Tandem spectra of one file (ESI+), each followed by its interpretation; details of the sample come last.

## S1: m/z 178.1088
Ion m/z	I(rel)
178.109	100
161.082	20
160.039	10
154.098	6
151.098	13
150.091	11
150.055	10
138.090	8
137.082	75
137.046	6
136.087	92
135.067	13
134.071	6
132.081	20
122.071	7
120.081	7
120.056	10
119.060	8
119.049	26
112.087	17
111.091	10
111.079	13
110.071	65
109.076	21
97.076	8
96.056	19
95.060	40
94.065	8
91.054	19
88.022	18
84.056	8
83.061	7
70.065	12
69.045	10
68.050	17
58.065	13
The ion is C8H12N5+. Confidence 1.00. Observed at 5.5 min.
Peak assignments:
  178.109 = C8H12N5+ precursor
  161.082 = C8H9N4+ (loss of NH3)
  151.098 = C7H11N4+ (loss of HCN)
  137.082 = C6H9N4+ (loss of C2H3N)
  136.087 = C7H10N3+ (loss of CH2N2)
  135.067 = C6H7N4+ (loss of C2H5N)
  134.071 = C7H8N3+ (loss of CH4N2)
  122.071 = C6H8N3+ (loss of C2H4N2)
  120.056 = C6H6N3+ (loss of C2H6N2)
  119.060 = C7H7N2+ (loss of CH5N3)
  112.087 = C5H10N3+ (loss of C3H2N2)
  111.091 = C6H11N2+ (loss of C2HN3)
  110.071 = C5H8N3+ (loss of C3H4N2)
  109.076 = C6H9N2+ (loss of C2H3N3)
  97.076 = C5H9N2+ (loss of C3H3N3)
  96.056 = C4H6N3+ (loss of C4H6N2)
  95.060 = C5H7N2+ (loss of C3H5N3)
  94.065 = C6H8N+ (loss of C2H4N4)
  84.056 = C3H6N3+ (loss of C5H6N2)
  83.061 = C4H7N2+ (loss of C4H5N3)
  70.065 = C4H8N+
  69.045 = C3H5N2+
  68.050 = C4H6N+
  58.065 = C3H8N+

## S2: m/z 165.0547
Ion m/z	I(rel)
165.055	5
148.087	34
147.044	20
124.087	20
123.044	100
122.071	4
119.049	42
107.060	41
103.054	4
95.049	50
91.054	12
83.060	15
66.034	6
The ion is C9H9O3+. Confidence 1.00. Observed at 5.6 min.
Peak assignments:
  165.055 = C9H9O3+ precursor
  147.044 = C9H7O2+ (loss of H2O)
  123.044 = C7H7O2+ (loss of C2H2O)
  119.049 = C8H7O+ (loss of CH2O2)
  103.054 = C8H7+ (loss of CH2O3)
  95.049 = C6H7O+ (loss of C3H2O2)
  91.054 = C7H7+ (loss of C2H2O3)

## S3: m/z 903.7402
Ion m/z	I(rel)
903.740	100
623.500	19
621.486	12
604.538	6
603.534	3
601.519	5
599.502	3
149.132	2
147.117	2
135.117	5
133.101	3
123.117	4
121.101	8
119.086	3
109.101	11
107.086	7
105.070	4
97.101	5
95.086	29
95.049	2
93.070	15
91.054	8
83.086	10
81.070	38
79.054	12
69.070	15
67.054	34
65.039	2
Ion C57H100NaO6+, likely [M+Na]+ of C57H100O6; structure open. Confidence 0.92. Observed at 5.5 min.
Peak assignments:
  903.740 = C57H100NaO6+ precursor
  623.500 = C39H68NaO4+
  601.519 = C39H69O4+
  149.132 = C11H17+
  147.117 = C11H15+
  135.117 = C10H15+
  133.101 = C10H13+
  123.117 = C9H15+
  121.101 = C9H13+
  119.086 = C9H11+
  109.101 = C8H13+
  107.086 = C8H11+
  105.070 = C8H9+
  97.101 = C7H13+
  95.086 = C7H11+
  95.049 = C6H7O+
  93.070 = C7H9+
  91.054 = C7H7+
  83.086 = C6H11+
  81.070 = C6H9+
  79.054 = C6H7+
  69.070 = C5H9+
  67.054 = C5H7+
  65.039 = C5H5+

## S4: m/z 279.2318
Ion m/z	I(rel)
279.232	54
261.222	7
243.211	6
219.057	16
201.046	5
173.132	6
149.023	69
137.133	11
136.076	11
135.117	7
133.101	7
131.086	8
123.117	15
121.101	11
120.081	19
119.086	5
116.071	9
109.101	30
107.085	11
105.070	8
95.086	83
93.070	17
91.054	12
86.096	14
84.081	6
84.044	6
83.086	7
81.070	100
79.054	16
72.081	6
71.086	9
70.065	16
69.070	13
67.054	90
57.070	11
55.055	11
The ion is best explained as C18H31O2+. Observed at 5.7 min.
Peak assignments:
  279.232 = C18H31O2+ precursor
  261.222 = C18H29O+ (loss of H2O)
  243.211 = C18H27+ (loss of 2 H2O)
  137.133 = C10H17+
  135.117 = C10H15+
  133.101 = C10H13+
  131.086 = C10H11+
  123.117 = C9H15+
  121.101 = C9H13+
  119.086 = C9H11+
  109.101 = C8H13+
  107.085 = C8H11+
  105.070 = C8H9+
  95.086 = C7H11+
  93.070 = C7H9+
  91.054 = C7H7+
  83.086 = C6H11+
  81.070 = C6H9+
  79.054 = C6H7+
  71.086 = C5H11+
  69.070 = C5H9+
  67.054 = C5H7+
  57.070 = C4H9+
  55.055 = C4H7+

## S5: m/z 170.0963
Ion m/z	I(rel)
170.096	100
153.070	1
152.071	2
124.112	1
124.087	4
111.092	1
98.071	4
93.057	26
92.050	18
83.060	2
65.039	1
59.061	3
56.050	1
The ion is C12H12N+. Likely class: Benzene and substituted derivatives. Confidence 1.00. Observed at 5.6 min.
Peak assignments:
  170.096 = C12H12N+ precursor
  153.070 = C12H9+ (loss of NH3)
  93.057 = C6H7N+•
  92.050 = C6H6N+ (loss of C6H6)
  65.039 = C5H5+
  56.050 = C3H6N+

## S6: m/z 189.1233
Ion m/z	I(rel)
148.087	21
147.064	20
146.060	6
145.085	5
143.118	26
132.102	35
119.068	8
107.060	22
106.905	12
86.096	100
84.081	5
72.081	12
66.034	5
Ion C8H17N2O3+, likely [M+H]+ of C8H16N2O3; structure open. Confidence 1.00. Observed at 5.6 min.
Peak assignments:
  143.118 = C7H15N2O+ (loss of CH2O2)
  132.102 = C6H14NO2+ (loss of C2H3NO)
  107.060 = C6H7N2+ (loss of C2H10O3)
  86.096 = C5H12N+
  84.081 = C5H10N+
  72.081 = C4H10N+
  66.034 = C4H4N+
Structure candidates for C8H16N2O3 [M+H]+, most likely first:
  Gly-Leu, CC(C)CC(NC(=O)CN)C(=O)O (0.38)
  3-methyl-2-(methylcarbamoylamino)pentanoic acid, CCC(C)C(NC(=O)NC)C(=O)O (0.23)
  Gly-Ile, CCC(C)C(NC(=O)CN)C(=O)O (0.07)
  something else (0.32)

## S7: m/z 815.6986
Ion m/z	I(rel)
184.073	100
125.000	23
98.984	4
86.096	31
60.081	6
Lipid: SM 42:1;O2 (C47H95N2O6P, [M+H]+). Observed at 5.7 min.
Peak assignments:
  184.073 = C5H15NO4P+
  125.000 = C2H6O4P+
  98.984 = H4O4P+
  86.096 = C5H12N+
  60.081 = C3H10N+

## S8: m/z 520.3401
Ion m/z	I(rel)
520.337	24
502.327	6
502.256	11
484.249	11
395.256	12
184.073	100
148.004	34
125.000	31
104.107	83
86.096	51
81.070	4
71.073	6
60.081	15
lysophosphatidylcholine; LPC 18:2; C26H50NO7P; [M+H]+. Observed at 5.7 min.
Peak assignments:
  520.337 = C26H51NO7P+ precursor
  395.256 = C19H40O6P+
  184.073 = C5H15NO4P+
  125.000 = C2H6O4P+
  104.107 = C5H14NO+
  86.096 = C5H12N+
  81.070 = C6H9+
  60.081 = C3H10N+

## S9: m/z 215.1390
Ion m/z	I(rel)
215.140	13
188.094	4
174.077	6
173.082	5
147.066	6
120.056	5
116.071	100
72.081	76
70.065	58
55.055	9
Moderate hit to Valylproline, CC(C)C(N)C(=O)N1CCCC1C(=O)O; C10H18N2O3 as [M+H]+. The formula is firmer than the structure. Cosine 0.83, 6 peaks. Observed at 5.5 min.
Peak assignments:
  215.140 = C10H19N2O3+ precursor
  116.071 = C5H10NO2+ (loss of C5H9NO)
  72.081 = C4H10N+
  70.065 = C4H8N+
  55.055 = C4H7+

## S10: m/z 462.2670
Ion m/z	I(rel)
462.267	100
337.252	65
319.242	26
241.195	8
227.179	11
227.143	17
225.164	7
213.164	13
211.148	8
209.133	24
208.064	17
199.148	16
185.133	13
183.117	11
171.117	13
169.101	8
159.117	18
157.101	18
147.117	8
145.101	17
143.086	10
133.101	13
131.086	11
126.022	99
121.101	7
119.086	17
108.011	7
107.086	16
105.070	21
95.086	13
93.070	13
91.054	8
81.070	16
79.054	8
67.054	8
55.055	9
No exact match. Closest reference: Taurocholic acid, CC(CCC(=O)NCCS(=O)(=O)O)C1CCC2C3C(O)CC4CC(O)CCC4(C)C3CC(O)C12C ([M+H-2H2O]+ 480.2778), shifted by -18.0106 (-H2O). That gives C26H40NO4S+. Observed at 5.7 min.
Peak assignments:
  462.267 = C26H40NO4S+ precursor
  337.252 = C24H33O+
  319.242 = C24H31+
  241.195 = C18H25+
  227.179 = C17H23+
  225.164 = C17H21+
  213.164 = C16H21+
  211.148 = C16H19+
  209.133 = C16H17+
  208.064 = C7H14NO4S+
  199.148 = C15H19+
  185.133 = C14H17+
  183.117 = C14H15+
  171.117 = C13H15+
  169.101 = C13H13+
  159.117 = C12H15+
  157.101 = C12H13+
  147.117 = C11H15+
  145.101 = C11H13+
  143.086 = C11H11+
  133.101 = C10H13+
  131.086 = C10H11+
  126.022 = C2H8NO3S+
  121.101 = C9H13+
  119.086 = C9H11+
  108.011 = C2H6NO2S+
  107.086 = C8H11+
  105.070 = C8H9+
  95.086 = C7H11+
  93.070 = C7H9+
  91.054 = C7H7+
  81.070 = C6H9+
  79.054 = C6H7+
  67.054 = C5H7+
  55.055 = C4H7+

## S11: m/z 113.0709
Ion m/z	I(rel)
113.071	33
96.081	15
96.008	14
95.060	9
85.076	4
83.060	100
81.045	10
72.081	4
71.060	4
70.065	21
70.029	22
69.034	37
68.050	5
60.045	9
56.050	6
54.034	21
Ion C5H9N2O+, likely [M+H]+ of C5H8N2O; structure open. Confidence 0.73. Observed at 5.5 min.
Peak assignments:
  113.071 = C5H9N2O+ precursor
  95.060 = C5H7N2+ (loss of H2O)
  85.076 = C4H9N2+ (loss of CO)
  83.060 = C4H7N2+ (loss of CH2O)
  81.045 = C4H5N2+ (loss of CH4O)
  71.060 = C3H7N2+ (loss of C2H2O)
  70.065 = C4H8N+ (loss of HNCO)
  70.029 = C3H4NO+ (loss of C2H5N)
  69.034 = C4H5O+ (loss of CH4N2)
  68.050 = C4H6N+ (loss of CH3NO)
  60.045 = C2H6NO+ (loss of C3H3N)
  56.050 = C3H6N+ (loss of C2H3NO)
  54.034 = C3H4N+ (loss of C2H5NO)
Structure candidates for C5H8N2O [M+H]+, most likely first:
  2H-pyrimidin-1-ylmethanol, OCN1C=CC=NC1 (0.13)
  something else (0.87)

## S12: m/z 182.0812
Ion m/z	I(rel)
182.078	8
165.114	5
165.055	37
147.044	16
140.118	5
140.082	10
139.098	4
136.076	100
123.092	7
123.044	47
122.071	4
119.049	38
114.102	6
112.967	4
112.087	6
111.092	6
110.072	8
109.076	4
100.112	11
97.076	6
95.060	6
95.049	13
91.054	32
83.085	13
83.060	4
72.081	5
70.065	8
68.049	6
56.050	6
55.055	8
Formula C9H11NO3, ion [M+H]+. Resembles Tyrosine (NC(Cc1ccc(O)cc1)C(=O)O) but not peak for peak; possibly an isomer. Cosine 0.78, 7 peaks. Observed at 5.5 min.
Peak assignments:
  165.055 = C9H9O3+ (loss of NH3)
  147.044 = C9H7O2+ (loss of H2O + NH3)
  136.076 = C8H10NO+ (loss of CH2O2)
  123.044 = C7H7O2+ (loss of C2H5NO)
  119.049 = C8H7O+ (loss of CH5NO2)
  95.049 = C6H7O+ (loss of C3H5NO2)
  91.054 = C7H7+ (loss of C2H5NO3)

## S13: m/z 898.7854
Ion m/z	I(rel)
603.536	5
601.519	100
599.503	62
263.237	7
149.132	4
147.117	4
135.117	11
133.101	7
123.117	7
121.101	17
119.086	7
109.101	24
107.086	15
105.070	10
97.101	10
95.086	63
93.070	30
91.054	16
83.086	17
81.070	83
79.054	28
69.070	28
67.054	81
[M+NH4]+ of TG 54:5, C57H100O6 (rule-based lipid annotation). Observed at 5.5 min.
Peak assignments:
  603.536 = C39H71O4+
  601.519 = C39H69O4+
  599.503 = C39H67O4+
  263.237 = C18H31O+
  149.132 = C11H17+
  147.117 = C11H15+
  135.117 = C10H15+
  133.101 = C10H13+
  123.117 = C9H15+
  121.101 = C9H13+
  119.086 = C9H11+
  109.101 = C8H13+
  107.086 = C8H11+
  105.070 = C8H9+
  97.101 = C7H13+
  95.086 = C7H11+
  93.070 = C7H9+
  91.054 = C7H7+
  83.086 = C6H11+
  81.070 = C6H9+
  79.054 = C6H7+
  69.070 = C5H9+
  67.054 = C5H7+

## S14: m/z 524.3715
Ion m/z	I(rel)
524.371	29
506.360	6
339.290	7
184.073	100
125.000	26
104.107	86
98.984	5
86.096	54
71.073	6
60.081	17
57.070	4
Level 3: LPC 18:0 | C26H54NO7P | [M+H]+. Observed at 5.7 min.
Peak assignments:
  524.371 = C26H55NO7P+ precursor
  506.360 = C26H53NO6P+ (loss of H2O)
  339.290 = C21H39O3+
  184.073 = C5H15NO4P+
  125.000 = C2H6O4P+
  104.107 = C5H14NO+
  98.984 = H4O4P+
  86.096 = C5H12N+
  60.081 = C3H10N+
  57.070 = C4H9+

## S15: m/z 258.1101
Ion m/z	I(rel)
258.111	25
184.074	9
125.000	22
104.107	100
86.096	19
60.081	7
Unknown. Observed at 5.7 min.

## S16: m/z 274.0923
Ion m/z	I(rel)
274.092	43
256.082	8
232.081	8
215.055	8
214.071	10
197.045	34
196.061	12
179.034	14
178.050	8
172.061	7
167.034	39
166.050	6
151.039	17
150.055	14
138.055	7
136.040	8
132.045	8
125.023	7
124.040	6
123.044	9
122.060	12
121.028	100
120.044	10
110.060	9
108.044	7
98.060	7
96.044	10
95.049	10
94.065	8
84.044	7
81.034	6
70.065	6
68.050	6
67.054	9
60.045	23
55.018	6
The ion is C11H16NO7+. Confidence 1.00. Observed at 5.7 min.
Peak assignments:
  274.092 = C11H16NO7+ precursor
  256.082 = C11H14NO6+ (loss of H2O)
  232.081 = C9H14NO6+ (loss of C2H2O)
  215.055 = C9H11O6+ (loss of C2H5NO)
  214.071 = C9H12NO5+ (loss of C2H4O2)
  197.045 = C9H9O5+ (loss of C2H7NO2)
  196.061 = C9H10NO4+ (loss of C2H6O3)
  179.034 = C9H7O4+ (loss of C2H9NO3)
  178.050 = C9H8NO3+ (loss of C2H8O4)
  172.061 = C7H10NO4+
  167.034 = C8H7O4+
  166.050 = C8H8NO3+
  151.039 = C8H7O3+
  150.055 = C8H8NO2+
  138.055 = C7H8NO2+
  136.040 = C7H6NO2+
  132.045 = C8H6NO+
  125.023 = C6H5O3+
  124.040 = C6H6NO2+
  123.044 = C7H7O2+
  122.060 = C7H8NO+
  121.028 = C7H5O2+
  120.044 = C7H6NO+
  110.060 = C6H8NO+
  108.044 = C6H6NO+
  98.060 = C5H8NO+
  96.044 = C5H6NO+
  95.049 = C6H7O+
  94.065 = C6H8N+
  84.044 = C4H6NO+
  81.034 = C5H5O+
  70.065 = C4H8N+
  68.050 = C4H6N+
  67.054 = C5H7+
  60.045 = C2H6NO+
  55.018 = C3H3O+

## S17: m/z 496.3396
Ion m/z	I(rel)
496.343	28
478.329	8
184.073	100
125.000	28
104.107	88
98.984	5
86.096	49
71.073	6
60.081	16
lysophosphatidylcholine; LPC 16:0; C24H50NO7P; [M+H]+. Branching and the place of the chain on the backbone are not determined. Observed at 5.6 min.
Peak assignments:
  496.343 = C24H51NO7P+ precursor
  478.329 = C24H49NO6P+ (loss of H2O)
  184.073 = C5H15NO4P+
  125.000 = C2H6O4P+
  104.107 = C5H14NO+
  98.984 = H4O4P+
  86.096 = C5H12N+
  60.081 = C3H10N+

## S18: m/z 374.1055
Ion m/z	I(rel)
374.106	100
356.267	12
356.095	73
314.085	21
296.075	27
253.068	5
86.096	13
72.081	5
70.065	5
Level 3: related to the [M+Na]+ ion of N-acetylneuraminate, CC(=O)NC1C(O)CC(O)(C(=O)O)OC1C(O)C(O)CO, with +C2H2O (+42.0106 Da). Ion C13H21NNaO10+, neutral C13H21NO10. The formula is firmer than the structure. Observed at 5.7 min.
Peak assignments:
  374.106 = C13H21NNaO10+ precursor
  356.095 = C13H19NNaO9+ (loss of H2O)
  314.085 = C11H17NNaO8+ (loss of C2H4O2)
  296.075 = C11H15NNaO7+ (loss of C2H6O3)
  253.068 = C10H14NaO6+

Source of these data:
Sample origin: Mus musculus
Instrument: Q Exactive
Method: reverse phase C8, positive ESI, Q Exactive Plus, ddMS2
Time: 89 days post infection
Material: colon contents
Treatment: Trypanosoma cruzi infection
Dataset: Mice GIMap Large-Intestine Positive
Repository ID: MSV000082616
